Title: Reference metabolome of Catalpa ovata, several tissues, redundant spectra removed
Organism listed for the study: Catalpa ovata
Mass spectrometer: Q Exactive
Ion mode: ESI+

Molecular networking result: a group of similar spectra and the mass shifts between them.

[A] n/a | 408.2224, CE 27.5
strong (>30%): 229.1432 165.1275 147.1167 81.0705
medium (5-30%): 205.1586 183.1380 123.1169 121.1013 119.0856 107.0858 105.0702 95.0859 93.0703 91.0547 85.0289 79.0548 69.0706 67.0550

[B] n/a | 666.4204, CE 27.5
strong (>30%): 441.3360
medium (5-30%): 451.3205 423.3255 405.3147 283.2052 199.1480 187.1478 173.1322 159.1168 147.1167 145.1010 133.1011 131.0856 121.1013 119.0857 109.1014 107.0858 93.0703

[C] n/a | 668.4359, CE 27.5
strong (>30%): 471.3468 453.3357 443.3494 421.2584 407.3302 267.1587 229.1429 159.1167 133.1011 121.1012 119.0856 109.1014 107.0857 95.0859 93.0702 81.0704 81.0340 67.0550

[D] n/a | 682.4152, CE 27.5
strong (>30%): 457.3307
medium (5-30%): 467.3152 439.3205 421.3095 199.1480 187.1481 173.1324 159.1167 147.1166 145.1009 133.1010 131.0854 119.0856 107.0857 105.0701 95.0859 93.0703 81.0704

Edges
D vs B: delta m/z 15.9948, +O
D vs C: delta m/z 13.9793, +O -H2
C vs A: delta m/z 260.2135, +C18H28O

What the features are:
D: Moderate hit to Ilexsaponin A1, CC1CCC2(C(=O)OC3OC(CO)C(O)C(O)C3O)CCC3(C)C(=CCC4C5(C)CCC(O)C(C)(C(=O)O)C5CCC43C)C2C1(C)O; C36H56O11 as [M+NH4]+. The formula is firmer than the structure. The spectrum does not separate it from Ilexhainanoside D (CC1(C)CCC2(C(=O)OC3OC(CO)C(O)C(O)C3O)CCC3(C)C(=CCC4C5(C)CCC(O)C(C)(C(=O)O)C5CCC43C)C2C1O).
B: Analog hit: Ilexhainanoside D | CC1(C)CCC2(C(=O)OC3OC(CO)C(O)C(O)C3O)CCC3(C)C(=CCC4C5(C)CCC(O)C(C)(C(=O)O)C5CCC43C)C2C1O | [M+NH4]+ | delta -15.9949 | -O. Ion C36H60NO10+, neutral C36H56O10. The link is tentative.
C: Assigned ions: 471.3468 C30H47O4+, 109.1014 C8H13+. Level 3: C36H58O10 | [M+NH4]+ | Rosamultin or isomer | CC1CCC2(C(=O)OC3OC(CO)C(O)C(O)C3O)CCC3(C)C(=CCC4C5(C)CC(O)C(O)C(C)(C)C5CCC43C)C2C1(C)O Ambiguous: Pedunculoside (CC1CCC2(C(=O)OC3OC(CO)C(O)C(O)C3O)CCC3(C)C(=CCC4C5(C)CCC(O)C(C)(CO)C5CCC43C)C2C1(C)O) fits too.
A: Likely formula C18H30O9 ([M+NH4]+, ion C18H34NO9+).
